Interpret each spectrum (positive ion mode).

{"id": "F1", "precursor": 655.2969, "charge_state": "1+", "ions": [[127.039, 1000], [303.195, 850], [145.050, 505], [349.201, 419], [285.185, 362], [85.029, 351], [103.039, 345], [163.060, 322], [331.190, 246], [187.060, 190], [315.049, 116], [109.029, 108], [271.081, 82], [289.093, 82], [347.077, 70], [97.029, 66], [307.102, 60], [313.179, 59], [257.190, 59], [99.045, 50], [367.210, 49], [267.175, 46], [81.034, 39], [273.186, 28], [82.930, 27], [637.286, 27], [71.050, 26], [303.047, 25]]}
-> Ion formula C32H47O14+; adduct and structure open. Confidence 0.97. Retention 269 s.
Fragment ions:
  85.029 = C4H5O2+
  97.029 = C5H5O2+
  99.045 = C5H7O2+
  103.039 = C4H7O3+
  109.029 = C6H5O2+
  127.039 = C6H7O3+
  145.050 = C6H9O4+
  163.060 = C6H11O5+
  187.060 = C8H11O5+
  257.190 = C18H25O+
  267.175 = C19H23O+
  271.081 = C12H15O7+
  285.185 = C19H25O2+
  289.093 = C12H17O8+
  303.195 = C19H27O3+
  307.102 = C12H19O9+
  313.179 = C20H25O3+
  315.049 = C16H11O7+
  331.190 = C20H27O4+
  347.077 = C17H15O8+
  349.201 = C20H29O5+
  367.210 = C20H31O6+

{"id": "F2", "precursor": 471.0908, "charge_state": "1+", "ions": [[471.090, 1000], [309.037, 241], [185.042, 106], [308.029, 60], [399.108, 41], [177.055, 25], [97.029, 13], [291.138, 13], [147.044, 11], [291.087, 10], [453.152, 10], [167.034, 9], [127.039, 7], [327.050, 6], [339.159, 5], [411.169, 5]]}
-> Kaempferol-3-O-glucoside, O=c1c(OC2OC(CO)C(O)C(O)C2O)c(-c2ccc(O)cc2)oc2cc(O)cc(O)c12 or a close isomer (C21H20O11, [M+Na]+). Confidence 0.95. Retention 288 s.
Fragment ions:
  97.029 = C5H5O2+
  147.044 = C9H7O2+
  177.055 = C10H9O3+
  185.042 = C6H10NaO5+
  291.087 = C15H15O6+
  308.029 = C15H9NaO6+•
  309.037 = C15H10NaO6+
  471.090 = C21H20NaO11+ (precursor)
Structure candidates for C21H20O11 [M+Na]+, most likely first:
  0.39 Kaempferol-3-O-glucoside, O=c1c(OC2OC(CO)C(O)C(O)C2O)c(-c2ccc(O)cc2)oc2cc(O)cc(O)c12
  0.04 kaempferol 3-O-glucofuranoside, O=c1c(OC2OC(C(O)CO)C(O)C2O)c(-c2ccc(O)cc2)oc2cc(O)cc(O)c12
  0.57 something else

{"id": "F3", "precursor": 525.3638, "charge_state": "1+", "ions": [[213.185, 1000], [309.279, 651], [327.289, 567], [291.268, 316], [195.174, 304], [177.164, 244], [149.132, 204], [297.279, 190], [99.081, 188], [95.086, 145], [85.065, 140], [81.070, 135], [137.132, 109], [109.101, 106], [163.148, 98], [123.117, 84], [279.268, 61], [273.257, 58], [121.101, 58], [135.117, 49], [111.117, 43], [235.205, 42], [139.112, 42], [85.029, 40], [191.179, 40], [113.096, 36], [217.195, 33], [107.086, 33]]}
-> C26H53O10+; most likely C26H52O10 as [M+H]+. No structure assigned. Likely class: Fatty Acyls. Confidence 0.93. Retention 283 s.
Fragment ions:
  81.070 = C6H9+
  85.065 = C5H9O+
  95.086 = C7H11+
  99.081 = C6H11O+
  109.101 = C8H13+
  111.117 = C8H15+
  121.101 = C9H13+
  123.117 = C9H15+
  135.117 = C10H15+
  137.132 = C10H17+
  139.112 = C9H15O+
  149.132 = C11H17+
  163.148 = C12H19+
  177.164 = C13H21+
  195.174 = C13H23O+
  213.185 = C13H25O2+
  235.205 = C16H27O+
  273.257 = C20H33+
  279.268 = C19H35O+
  297.279 = C19H37O2+
  327.289 = C20H39O3+

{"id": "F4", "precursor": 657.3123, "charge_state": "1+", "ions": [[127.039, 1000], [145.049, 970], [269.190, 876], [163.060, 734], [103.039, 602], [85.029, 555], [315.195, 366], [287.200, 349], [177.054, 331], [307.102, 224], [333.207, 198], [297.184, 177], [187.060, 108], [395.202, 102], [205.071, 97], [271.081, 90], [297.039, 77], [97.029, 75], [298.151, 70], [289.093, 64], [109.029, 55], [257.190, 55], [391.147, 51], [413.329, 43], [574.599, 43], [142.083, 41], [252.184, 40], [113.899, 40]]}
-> C32H49O14+; most likely C32H48O14 as [M+H]+. No structure assigned. Confidence 0.98. Retention 289 s.
Fragment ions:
  85.029 = C4H5O2+
  97.029 = C5H5O2+
  103.039 = C4H7O3+
  109.029 = C6H5O2+
  127.039 = C6H7O3+
  145.049 = C6H9O4+
  163.060 = C6H11O5+
  177.054 = C10H9O3+
  187.060 = C8H11O5+
  205.071 = C8H13O6+
  257.190 = C18H25O+
  269.190 = C19H25O+
  271.081 = C12H15O7+
  287.200 = C19H27O2+
  289.093 = C12H17O8+
  297.039 = C16H9O6+
  297.184 = C20H25O2+
  307.102 = C12H19O9+
  315.195 = C20H27O3+
  333.207 = C20H29O4+

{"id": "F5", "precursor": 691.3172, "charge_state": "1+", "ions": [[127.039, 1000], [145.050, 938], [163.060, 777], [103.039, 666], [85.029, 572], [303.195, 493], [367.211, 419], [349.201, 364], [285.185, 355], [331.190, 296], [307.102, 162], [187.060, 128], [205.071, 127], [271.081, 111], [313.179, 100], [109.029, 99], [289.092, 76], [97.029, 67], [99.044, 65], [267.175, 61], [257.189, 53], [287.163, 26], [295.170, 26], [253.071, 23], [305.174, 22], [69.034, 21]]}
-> Ion formula C32H51O16+; adduct and structure open. Confidence 0.99. Retention 269 s.
Fragment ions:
  85.029 = C4H5O2+
  97.029 = C5H5O2+
  99.044 = C5H7O2+
  103.039 = C4H7O3+
  109.029 = C6H5O2+
  127.039 = C6H7O3+
  145.050 = C6H9O4+
  163.060 = C6H11O5+
  187.060 = C8H11O5+
  205.071 = C8H13O6+
  257.189 = C18H25O+
  267.175 = C19H23O+
  271.081 = C12H15O7+
  285.185 = C19H25O2+
  289.092 = C12H17O8+
  303.195 = C19H27O3+
  307.102 = C12H19O9+
  313.179 = C20H25O3+
  331.190 = C20H27O4+
  349.201 = C20H29O5+
  367.211 = C20H31O6+

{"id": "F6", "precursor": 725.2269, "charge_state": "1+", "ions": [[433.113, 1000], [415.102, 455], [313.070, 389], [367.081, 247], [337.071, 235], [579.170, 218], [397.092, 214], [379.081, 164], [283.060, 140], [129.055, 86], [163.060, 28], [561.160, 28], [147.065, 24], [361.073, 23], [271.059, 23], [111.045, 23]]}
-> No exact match. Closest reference: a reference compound, CC1OC(OC2C(c3c(O)cc(OC4OC(CO)C(O)C(O)C4O)c4c(=O)cc(-c5ccc(O)cc5)oc34)OC(CO)C(O)C2O)C(O)C(O)C1O ([M+H]+ 741.2237), shifted by -15.9949 (-O). 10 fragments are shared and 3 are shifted. Likely C33H40O18, observed as [M+H]+. The scaffold is a hypothesis. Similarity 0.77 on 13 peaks. Retention 258 s.
Fragment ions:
  111.045 = C6H7O2+
  271.059 = C15H11O5+
  283.060 = C16H11O5+
  313.070 = C17H13O6+
  337.071 = C19H13O6+
  361.073 = C21H13O6+
  367.081 = C20H15O7+
  379.081 = C21H15O7+
  397.092 = C21H17O8+
  415.102 = C21H19O9+
  433.113 = C21H21O10+
  561.160 = C27H29O13+
  579.170 = C27H31O14+

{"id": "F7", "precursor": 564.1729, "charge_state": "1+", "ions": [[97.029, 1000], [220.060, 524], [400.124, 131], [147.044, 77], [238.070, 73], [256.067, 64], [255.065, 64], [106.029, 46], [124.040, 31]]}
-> Ion formula C26H30NO13+; adduct and structure open. Confidence 0.98. Retention 252 s.
Fragment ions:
  97.029 = C5H5O2+
  106.029 = C6H4NO+
  147.044 = C9H7O2+
  220.060 = C11H10NO4+
  238.070 = C11H12NO5+
  255.065 = C15H11O4+
  256.067 = C7H14NO9+
  400.124 = C17H22NO10+
Structure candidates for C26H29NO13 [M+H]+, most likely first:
  0.11 O=C(O)C=Cc1ccc(OC2OC(CO)C(O)C(O)C2OC2OCC(O)(COC(=O)c3cccnc3)C2O)cc1 (in silico)
  0.89 something else

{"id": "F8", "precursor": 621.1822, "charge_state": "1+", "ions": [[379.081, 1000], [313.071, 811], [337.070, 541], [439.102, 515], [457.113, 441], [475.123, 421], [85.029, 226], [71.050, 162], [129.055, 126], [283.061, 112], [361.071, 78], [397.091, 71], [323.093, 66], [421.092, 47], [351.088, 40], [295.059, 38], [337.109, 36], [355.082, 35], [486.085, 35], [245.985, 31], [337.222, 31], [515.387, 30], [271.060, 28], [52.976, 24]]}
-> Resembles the [M+H]+ spectrum of isovitexin 2''-O-rhamnoside (CC1OC(OC2C(c3c(O)cc4oc(-c5ccc(O)cc5)cc(=O)c4c3O)OC(CO)C(O)C2O)C(O)C(O)C1O, m/z 579.1708); the precursor differs by +C2H2O. (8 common, 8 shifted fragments) So [M+H]+ of C29H32O15. The link is tentative. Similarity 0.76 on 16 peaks. Retention 298 s.
Fragment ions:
  71.050 = C4H7O+
  85.029 = C4H5O2+
  129.055 = C6H9O3+
  271.060 = C15H11O5+
  283.061 = C16H11O5+
  295.059 = C17H11O5+
  313.071 = C17H13O6+
  323.093 = C19H15O5+
  337.070 = C19H13O6+
  337.109 = C20H17O5+
  351.088 = C20H15O6+
  355.082 = C19H15O7+
  379.081 = C21H15O7+
  397.091 = C21H17O8+
  439.102 = C23H19O9+
  457.113 = C23H21O10+
  475.123 = C23H23O11+

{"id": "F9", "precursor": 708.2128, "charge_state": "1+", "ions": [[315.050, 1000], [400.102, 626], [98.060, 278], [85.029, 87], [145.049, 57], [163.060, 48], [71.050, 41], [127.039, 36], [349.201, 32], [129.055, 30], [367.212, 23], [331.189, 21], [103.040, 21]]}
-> C32H38NO17+; most likely C32H37NO17 as [M+H]+. No structure assigned. Confidence 0.94. Retention 270 s.
Fragment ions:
  71.050 = C4H7O+
  85.029 = C4H5O2+
  98.060 = C5H8NO+
  145.049 = C6H9O4+
  163.060 = C6H11O5+
  315.050 = C16H11O7+
  400.102 = C20H18NO8+

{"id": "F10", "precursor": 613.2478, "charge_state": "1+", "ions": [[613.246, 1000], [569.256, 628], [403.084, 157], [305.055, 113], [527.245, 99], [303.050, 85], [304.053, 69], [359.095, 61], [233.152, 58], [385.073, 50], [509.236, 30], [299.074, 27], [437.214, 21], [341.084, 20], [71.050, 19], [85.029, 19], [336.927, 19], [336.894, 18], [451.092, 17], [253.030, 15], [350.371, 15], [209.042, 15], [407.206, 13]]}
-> C27H42NaO14+; most likely C27H42O14 as [M+Na]+. No structure assigned. Confidence 0.99. Retention 302 s.
Fragment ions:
  233.152 = C13H22NaO2+
  299.074 = C11H16NaO8+
  303.050 = C15H11O7+
  359.095 = C13H20NaO10+
  385.073 = C14H18NaO11+
  403.084 = C14H20NaO12+
  527.245 = C24H40NaO11+
  569.256 = C26H42NaO12+
  613.246 = C27H42NaO14+ (precursor)

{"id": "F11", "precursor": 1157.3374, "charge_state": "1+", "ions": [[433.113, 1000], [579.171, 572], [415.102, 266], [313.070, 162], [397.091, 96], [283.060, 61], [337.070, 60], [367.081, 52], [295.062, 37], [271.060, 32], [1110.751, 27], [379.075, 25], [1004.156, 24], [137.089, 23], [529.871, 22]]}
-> Ion formula C54H61O28+; adduct and structure open. Confidence 1.00. Retention 257 s.
Fragment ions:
  283.060 = C16H11O5+
  313.070 = C17H13O6+
  337.070 = C19H13O6+
  367.081 = C20H15O7+
  397.091 = C21H17O8+
  415.102 = C21H19O9+
  433.113 = C21H21O10+

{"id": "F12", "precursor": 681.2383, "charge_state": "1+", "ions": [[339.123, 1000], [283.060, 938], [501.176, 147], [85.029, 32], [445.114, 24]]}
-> Ion formula C32H41O16+; adduct and structure open. Confidence 0.92. Retention 265 s.
Fragment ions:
  283.060 = C16H11O5+
  339.123 = C20H19O5+
  501.176 = C26H29O10+
Structure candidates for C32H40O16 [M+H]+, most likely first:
  0.13 CC(C)=CCc1c(OC2OC(CO)C(O)C(O)C2O)cc(O)c2c1OC(c1ccc(OC3OC(CO)C(O)C(O)C3O)cc1)C(O)C2=O
  0.87 something else

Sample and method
Organism: Glycyrrhiza lepidota
Mass spectrometer: Orbitrap Fusion
Setting: botanical garden, adult live plants
Study: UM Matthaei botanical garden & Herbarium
